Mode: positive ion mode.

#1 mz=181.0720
42.034	20
67.030	11	C3H3N2+
69.045	11	C3H5N2+
83.060	10	C4H7N2+ (loss of C3H2N2O2)
96.055	4
108.055	13	C5H6N3+ (loss of C2H3NO2)
110.071	32	C5H8N3+ (loss of C2HNO2)
113.034	4	C4H5N2O2+ (loss of C3H4N2)
122.059	6
123.043	2
135.066	10	C6H7N4+ (loss of CH2O2)
137.082	14	C6H9N4+ (loss of CO2)
138.066	100	C6H8N3O+ (loss of HNCO)
163.061	24	C7H7N4O+ (loss of H2O)
181.071	66	C7H9N4O2+ precursor
ID: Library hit: Theobromine; C7H8N4O2; [M+H]+; [nH]1c(=O)c2c(ncn2C)n(C)c1=O. Class: Organoheterocyclic compounds > Imidazopyrimidines. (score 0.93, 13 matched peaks).

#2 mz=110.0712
42.034	37	C2H4N+ (loss of C3H4N2)
54.035	9
55.934	9
56.050	74	C3H6N+ (loss of C2H2N2)
66.020	4
66.033	5
67.041	4
68.016	4
68.982	37
69.044	7	C3H5N2+ (loss of C2H3N)
69.936	4
81.044	17	C4H5N2+ (loss of CH3N)
81.937	8
82.053	20
83.061	100	C4H7N2+ (loss of HCN)
92.050	4
93.045	54	C5H5N2+ (loss of NH3)
110.071	36	C5H8N3+ precursor
ID: The ion is C5H8N3+. Confidence 0.97. May be an in-source fragment of scan 1.

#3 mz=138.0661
42.034	100	C2H4N+ (loss of C4H4N2O)
54.034	3
56.050	12	C3H6N+ (loss of C3H2N2O)
68.038	4
69.045	22	C3H5N2+ (loss of C3H3NO)
81.045	4	C4H5N2+ (loss of C2H3NO)
81.937	2
82.052	2
83.061	28	C4H7N2+ (loss of C2HNO)
109.039	6	C5H5N2O+ (loss of CH3N)
110.071	13	C5H8N3+ (loss of CO)
123.042	17	C5H5N3O+•
138.066	7	C6H8N3O+ precursor
ID: The ion is C6H8N3O+. Confidence 1.00.

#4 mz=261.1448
69.070	3
84.044	40	C4H6NO+
86.097	100	C5H12N+
130.050	12	C5H8NO3+
132.102	18	C6H14NO2+
170.117	4	C9H16NO2+ (loss of C2H5NO3)
198.112	9	C10H16NO3+ (loss of CH5NO2)
244.118	4	C11H18NO5+ (loss of NH3)
ID: C11H20N2O5, seen as [M+H]+. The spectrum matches gamma-Glutamylleucine, CC(C)CC(NC(=O)CCC(N)C(=O)O)C(=O)O (MSI level 2). A positional isomer or stereoisomer could give the same spectrum. Compound class: Organic acids and derivatives / Carboxylic acids and derivatives. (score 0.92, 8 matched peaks).

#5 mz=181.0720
42.035	14	C2H4N+
56.050	4	C3H6N+
67.030	16	C3H3N2+
69.044	9	C3H5N2+
83.061	9	C4H7N2+ (loss of C3H2N2O2)
96.054	6	C4H6N3+ (loss of C3H3NO2)
108.055	20	C5H6N3+ (loss of C2H3NO2)
110.071	29	C5H8N3+ (loss of C2HNO2)
111.056	2
113.034	7	C4H5N2O2+ (loss of C3H4N2)
122.059	7
123.042	4
124.048	4
135.065	13	C6H7N4+ (loss of CH2O2)
137.082	15	C6H9N4+ (loss of CO2)
138.066	100	C6H8N3O+ (loss of HNCO)
163.061	28	C7H7N4O+ (loss of H2O)
181.071	83	C7H9N4O2+ precursor
ID: Putatively Theobromine (C7H8N4O2, [M+H]+): Cn1cnc2c1c(=O)[nH]c(=O)n2C. Belongs to Organoheterocyclic compounds / Imidazopyrimidines. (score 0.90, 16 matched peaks).

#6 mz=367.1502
130.065	19	C9H8N+
132.081	18	C9H10N+
144.081	18	C10H10N+
146.060	15	C9H8NO+
156.080	23	C11H10N+
188.070	100	C11H10NO2+
202.084	22
218.065	22	C8H12NO6+
229.096	98	C13H13N2O2+
230.084	11	C16H10N2+•
240.101	9	C15H14NO2+
258.111	30	C15H16NO3+
276.122	33	C15H18NO4+ (loss of C2H5NO3)
296.091	10
303.134	15	C16H19N2O4+ (loss of CH2O2 + H2O)
331.128	20
332.113	64	C17H18NO6+ (loss of H2O + NH3)
349.139	31
ID: C17H22N2O7, [M+H]+: 1-beta-D-Glucopyranosyl-L-tryptophan or an isomer (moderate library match). NC(Cc1cn(C2OC(CO)C(O)C(O)C2O)c2ccccc12)C(=O)O. Belongs to Nucleosides, nucleotides, and analogues > Nucleoside and nucleotide analogues.

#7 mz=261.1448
41.040	2
69.071	9
84.045	36	C4H6NO+
86.097	100	C5H12N+
130.050	24	C5H8NO3+
132.102	21	C6H14NO2+
170.116	9
198.112	16	C10H16NO3+ (loss of CH5NO2)
243.098	2
244.118	10	C11H18NO5+ (loss of NH3)
ID: [M+H]+ of gamma-Glutamylleucine (C11H20N2O5); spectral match. C(C(C)C)C(NC(=O)CCC(N)C(=O)O)C(=O)O Regioisomers cannot be ruled out by MS2. (Organic acids and derivatives > Carboxylic acids and derivatives). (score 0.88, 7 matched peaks).

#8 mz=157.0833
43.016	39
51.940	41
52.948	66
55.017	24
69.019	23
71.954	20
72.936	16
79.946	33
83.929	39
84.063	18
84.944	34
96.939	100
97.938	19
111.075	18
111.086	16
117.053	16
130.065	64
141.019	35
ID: Not annotated.

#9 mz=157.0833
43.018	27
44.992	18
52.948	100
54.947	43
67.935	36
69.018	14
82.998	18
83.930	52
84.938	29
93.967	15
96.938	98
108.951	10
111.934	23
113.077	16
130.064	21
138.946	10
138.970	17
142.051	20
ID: Unknown.

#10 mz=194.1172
55.055	11	C4H7+
57.034	5	C3H5O+
58.066	5	C3H8N+
59.049	8	C3H7O+
66.018	4
73.064	5	C4H9O+
94.065	100	C6H8N+
110.069	3
122.969	2
124.073	3
135.044	7	C8H7O2+ (loss of C3H9N)
148.113	3
148.963	2
152.904	2
172.004	3
194.118	34	C11H16NO2+ precursor
ID: The ion is C11H16NO2+. Confidence 0.99.

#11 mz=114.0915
41.039	29	C3H5+ (loss of C3H7NO)
43.055	34	C3H7+ (loss of C3H5NO)
44.014	60	CH2NO+ (loss of C5H10)
55.018	11	C3H3O+ (loss of C3H9N)
55.055	31	C4H7+ (loss of C2H5NO)
58.029	10	C2H4NO+ (loss of C4H8)
67.054	7	C5H7+ (loss of CH5NO)
68.050	6	C4H6N+ (loss of C2H6O)
69.070	54	C5H9+ (loss of CH3NO)
70.066	15	C4H8N+ (loss of C2H4O)
72.082	8	C4H10N+ (loss of C2H2O)
72.937	17
77.039	8
79.055	43	C6H7+ (loss of H2O + NH3)
86.097	4	C5H12N+ (loss of CO)
96.081	23	C6H10N+ (loss of H2O)
97.064	5	C6H9O+ (loss of NH3)
114.091	100	C6H12NO+ precursor
ID: Caprolactam, OC1=NCCCCC1; C6H11NO, [M+H]+. No standard was run. Likely class: Lactams. Confidence 0.93.
Possible structures for C6H11NO [M+H]+ (probability): Caprolactam, OC1=NCCCCC1, p=0.93 | Cyclohexanone oxime, ON=C1CCCCC1, p=0.03 | something else, p=0.04

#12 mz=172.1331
55.018	86	C3H3O+
55.053	2	C4H7+
67.054	24	C5H7+
81.070	5	C6H9+ (loss of C3H9NO2)
91.054	17	C7H7+ (loss of C2H11NO2)
93.070	21	C7H9+ (loss of C2H9NO2)
95.086	52	C7H11+ (loss of C2H7NO2)
109.101	39	C8H13+ (loss of CH5NO2)
110.095	11	C7H12N+ (loss of C2H6O2)
119.085	41	C9H11+ (loss of 2 H2O + NH3)
126.128	5	C8H16N+ (loss of CH2O2)
136.111	8	C9H14N+ (loss of 2 H2O)
137.096	84	C9H13O+ (loss of H2O + NH3)
154.122	100	C9H16NO+ (loss of H2O)
172.131	6	C9H18NO2+ precursor
ID: Level 2: gabapentin | C9H17NO2 | [M+H]+ | NCC1(CC(=O)O)CCCCC1. (Carboxylic acids and derivatives).

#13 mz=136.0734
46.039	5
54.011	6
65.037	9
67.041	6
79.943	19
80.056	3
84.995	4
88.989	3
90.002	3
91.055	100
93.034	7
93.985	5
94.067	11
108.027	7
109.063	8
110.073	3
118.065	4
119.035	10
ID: No confident match or formula.

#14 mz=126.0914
41.039	8	C3H5+ (loss of C4H7NO)
43.055	4
68.051	2
69.034	18	C4H5O+ (loss of C3H7N)
70.065	40	C4H8N+ (loss of C3H4O)
97.932	4
98.060	100	C5H8NO+ (loss of C2H4)
126.091	49	C7H12NO+ precursor
ID: The ion is C7H12NO+. Confidence 1.00.
Possible structures (probability): 1-(3-hydroxypropyl)pyrrolidin-2-one, O=C1CCCN1CCCO as [M+H-H2O]+, p=0.34 | 1-prop-2-enylpyrrolidin-2-one, C=CCN1CCCC1=O as [M+H]+, p=0.03 | something else, p=0.63

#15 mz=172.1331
46.029	2
55.018	96	C3H3O+
55.054	4	C4H7+
67.054	33	C5H7+
70.065	2
91.054	26	C7H7+ (loss of C2H11NO2)
93.070	24	C7H9+ (loss of C2H9NO2)
95.086	77	C7H11+ (loss of C2H7NO2)
109.101	30	C8H13+ (loss of CH5NO2)
110.097	6	C7H12N+ (loss of C2H6O2)
119.086	40	C9H11+ (loss of 2 H2O + NH3)
126.127	4	C8H16N+ (loss of CH2O2)
136.112	10	C9H14N+ (loss of 2 H2O)
137.096	100	C9H13O+ (loss of H2O + NH3)
154.122	100	C9H16NO+ (loss of H2O)
155.107	2	C9H15O2+ (loss of NH3)
172.134	8	C9H18NO2+ precursor
ID: Level 2: gabapentin | C9H17NO2 | [M+H]+ | NCC1(CC(=O)O)CCCCC1. Class: Organic acids and derivatives / Carboxylic acids and derivatives. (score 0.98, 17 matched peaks).

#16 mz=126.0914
40.971	4
41.039	80	C3H5+ (loss of C4H7NO)
42.034	3
55.055	2
55.935	3
56.049	5	C3H6N+ (loss of C4H6O)
58.066	18	C3H8N+ (loss of C4H4O)
68.050	3
69.034	100	C4H5O+ (loss of C3H7N)
70.066	11
97.933	8
98.060	17	C5H8NO+ (loss of C2H4)
98.096	10	C6H12N+ (loss of CO)
126.091	19	C7H12NO+ precursor
ID: The ion is C7H12NO+. Confidence 1.00.

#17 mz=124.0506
42.034	100	C2H4N+ (loss of C3H2N2O)
44.050	3
45.034	3
53.013	5	C2HN2+ (loss of C3H5NO)
54.022	2
54.034	3
55.029	83	C2H3N2+ (loss of C3H3NO)
56.013	5	C2H2NO+ (loss of C3H4N2)
67.029	82	C3H3N2+ (loss of C2H3NO)
69.045	87	C3H5N2+ (loss of C2HNO)
70.030	4
79.029	5	C4H3N2+ (loss of CH3NO)
96.056	17	C4H6N3+ (loss of CO)
96.996	2
97.040	3
109.027	3
124.051	49	C5H6N3O+ precursor
ID: C5H6N3O+; most likely C5H5N3O as [M+H]+. No structure assigned. Confidence 0.99.

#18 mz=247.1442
60.081	57	C3H10N+ protonated trimethylamine
118.065	16	C8H8N+ (*c1c[nH]c2ccccc12)
142.064	2
143.072	3
144.080	16	C10H10N+
146.060	100	C9H8NO+
170.059	7	C11H8NO+ (loss of C3H11NO)
188.070	88	C11H10NO2+ (loss of C3H9N)
ID: [M+H]+ of Hypaphorine (C14H18N2O2); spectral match. [O-]C(=O)C(Cc1c[nH]c2ccccc12)[N+](C)(C)C. Belongs to Organic acids and derivatives > Carboxylic acids and derivatives. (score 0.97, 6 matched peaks).

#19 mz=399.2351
70.065	3	C4H8N+
86.097	3	C5H12N+
112.087	3	C5H10N3+
113.071	2	C5H9N2O+
115.086	2	C5H11N2O+
116.071	7	C5H10NO2+
129.065	2	C5H9N2O2+
133.098	1	C5H13N2O2+
158.092	23	C6H12N3O2+
175.119	14	C6H15N4O2+
197.127	8	C10H17N2O2+
225.123	1	C11H17N2O3+
271.176	2	C12H23N4O3+
311.206	2	C15H27N4O3+ (loss of C2H4N2O2)
339.202	1	C16H27N4O4+ (loss of CH4N2O)
357.214	1
382.207	4	C17H28N5O5+ (loss of NH3)
399.234	100	C17H31N6O5+ precursor
ID: C17H31N6O5+; most likely C17H30N6O5 as [M+H]+. No structure assigned. Likely class: Polypeptides. Confidence 0.99.
Possible structures for C17H30N6O5 [M+H]+ (probability): CC(C)CC(NC(=O)C1CCC(=O)N1)C(=O)NC(CCCN=C(N)N)C(=O)O, p=0.45 | Pyroglutamylisoleucylarginine, CCC(C)C(NC(=O)C1CCC(=O)N1)C(=O)NC(CCCN=C(N)N)C(=O)O, p=0.12 | something else, p=0.43

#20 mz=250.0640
65.038	5	C5H5+
78.034	2
92.050	82	C6H6N+ (*c1ccc(N)cc1)
93.045	6	C5H5N2+ (*Nc1ccccn1)
93.054	4
94.053	3
95.060	53	C5H7N2+ (*Nc1ccccn1)
108.044	75	C6H6NO+
156.011	100	C6H6NO2S+ (*S(=O)(=O)c1ccc(N)cc1)
157.007	10	C5H5N2O2S+ (*S(=O)(=O)Nc1ccccn1)
184.086	40	C11H10N3+ (loss of H2O2S)
250.063	19	C11H12N3O2S+ precursor
ID: Sulfapyridine, C11H11N3O2S, [M+H]+, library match (level 2). SMILES Nc1ccc(S(=O)(=O)Nc2ccccn2)cc1. Class: Benzenoids > Benzene and substituted derivatives. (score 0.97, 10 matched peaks).

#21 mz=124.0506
42.034	100	C2H4N+ (loss of C3H2N2O)
54.021	2
55.029	7	C2H3N2+ (loss of C3H3NO)
67.029	10	C3H3N2+ (loss of C2H3NO)
68.036	4
69.045	72	C3H5N2+ (loss of C2HNO)
79.030	4	C4H3N2+ (loss of CH3NO)
83.025	3
95.024	3
96.056	15	C4H6N3+ (loss of CO)
109.026	7
124.050	14	C5H6N3O+ precursor
ID: The ion is C5H6N3O+. Confidence 1.00.

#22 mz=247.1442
60.081	69	C3H10N+
74.061	5
85.029	29
86.031	15
98.962	3
100.990	3
118.064	11	C8H8N+
130.063	7
136.076	4
144.079	11
146.059	100	C9H8NO+
162.041	5
164.981	5
170.059	9	C11H8NO+ (loss of C3H11NO)
172.862	8
183.095	7
188.070	100	C11H10NO2+ (loss of C3H9N)
229.098	4
ID: C14H18N2O2, [M+H]+: Hypaphorine or an isomer (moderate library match). C[N+](C)(C)C(Cc1c[nH]c2ccccc12)C(=O)[O-]. Class: Organic acids and derivatives > Carboxylic acids and derivatives. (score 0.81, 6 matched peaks).

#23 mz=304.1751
45.058	6
46.066	6
58.065	7	C3H8N+
60.082	36
74.058	6
85.028	100	C4H5O2+
97.063	11
125.059	62	C7H9O2+
143.070	30	C7H11O3+
147.078	6
154.122	14	C9H16NO+
158.095	6
158.115	5
189.001	6
199.096	7	C10H15O4+
227.091	18	C11H15O5+ (loss of C3H11NO)
286.162	12
304.176	53	C14H26NO6+ precursor
ID: Level 3: CAR 7:1;O2 | C14H25NO6 | [M+H]+.

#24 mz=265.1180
83.060	4	C4H7N2+
84.044	48	C4H6NO+
91.054	33	C7H7+ benzyl/tropylium
101.071	7	C4H9N2O+
129.066	7	C5H9N2O2+
130.050	100	C5H8NO3+ (*C(CCC(=N)O)C(=O)O)
136.075	17	C8H10NO+ (*N=C(O)Cc1ccccc1)
147.076	12	C5H11N2O3+
ID: Level 2: Phenylacetylglutamine | C13H16N2O4 | [M+H]+ | N=C(O)CCC(N=C(O)Cc1ccccc1)C(=O)O. Compound class: Organic acids and derivatives > Carboxylic acids and derivatives. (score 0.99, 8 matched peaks).

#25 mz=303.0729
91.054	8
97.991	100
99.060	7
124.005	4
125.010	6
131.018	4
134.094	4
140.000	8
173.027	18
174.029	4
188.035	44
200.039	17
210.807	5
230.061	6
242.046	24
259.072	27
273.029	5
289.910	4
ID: Not annotated.

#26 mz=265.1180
55.055	3
56.051	3
79.054	3
83.061	7	C4H7N2+
84.045	30	C4H6NO+
84.959	3
84.998	3
85.028	10
91.055	33	C7H7+ benzyl/tropylium
101.072	2
110.072	3
129.064	4
130.050	100	C5H8NO3+ (*C(CCC(=N)O)C(=O)O)
131.050	3
136.074	6	C8H10NO+ (*N=C(O)Cc1ccccc1)
147.075	16
178.927	3
246.829	2
ID: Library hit: Phenylacetylglutamine; C13H16N2O4; [M+H]+; N=C(O)CCC(N=C(O)Cc1ccccc1)C(=O)O. Belongs to Organic acids and derivatives > Carboxylic acids and derivatives. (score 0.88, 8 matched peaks).

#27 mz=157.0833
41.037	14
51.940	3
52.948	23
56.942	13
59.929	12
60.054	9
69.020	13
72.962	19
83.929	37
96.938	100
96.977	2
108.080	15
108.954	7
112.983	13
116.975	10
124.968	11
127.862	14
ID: Not annotated.

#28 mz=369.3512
69.069	18	C5H9+
81.070	18	C6H9+
84.045	21
95.086	29	C7H11+
109.101	45	C8H13+
111.117	24	C8H15+
147.117	62	C11H15+
149.131	27	C11H17+
155.079	19
161.131	45
175.148	45	C13H19+
189.999	14
243.210	24	C18H27+
277.807	12
281.129	17
287.271	18
299.264	14
369.350	100	C27H45+ precursor
ID: The ion is C27H45+. Likely class: Steroids and steroid derivatives. Confidence 0.99.
Possible structures (probability): Cholesterol, CC(C)CCCC(C)C1CCC2C3CC=C4CC(O)CCC4(C)C3CCC12C as [M+H-H2O]+, p=0.07 | 9,10-seco-5,7,10(19)-cholestatriene, C=C1CCCCC1=CC=C1CCCC2(C)C1CCC2C(C)CCCC(C)C as [M+H]+, p=0.06 | 5alpha-cholest-7-en-3beta-ol, CC(C)CCCC(C)C1CCC2C3=CCC4CC(O)CCC4(C)C3CCC21C as [M+H-H2O]+, p=0.04 | something else, p=0.83

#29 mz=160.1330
41.040	7
43.054	12	C3H7+
51.940	10
52.948	5
53.039	5	C4H5+
55.055	100	C4H7+
56.942	5
69.072	5
69.983	9
72.081	11	C4H10N+ (loss of C4H8O2)
72.939	7
74.060	7	C3H8NO+ (loss of C5H10O)
81.950	6
96.936	11
97.102	11	C7H13+ (loss of CH5NO2)
97.936	4
99.963	5
114.128	93	C7H16N+ (loss of CH2O2)
ID: The ion is C8H18NO2+. Likely class: Carboxylic acids and derivatives. Confidence 1.00.

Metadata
Source: Homo sapiens
Mass spectrometer: 6545 Q-TOF LC/MS
Data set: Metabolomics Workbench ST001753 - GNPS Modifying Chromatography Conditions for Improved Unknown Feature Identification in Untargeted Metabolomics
Keywords: GNPS
Repository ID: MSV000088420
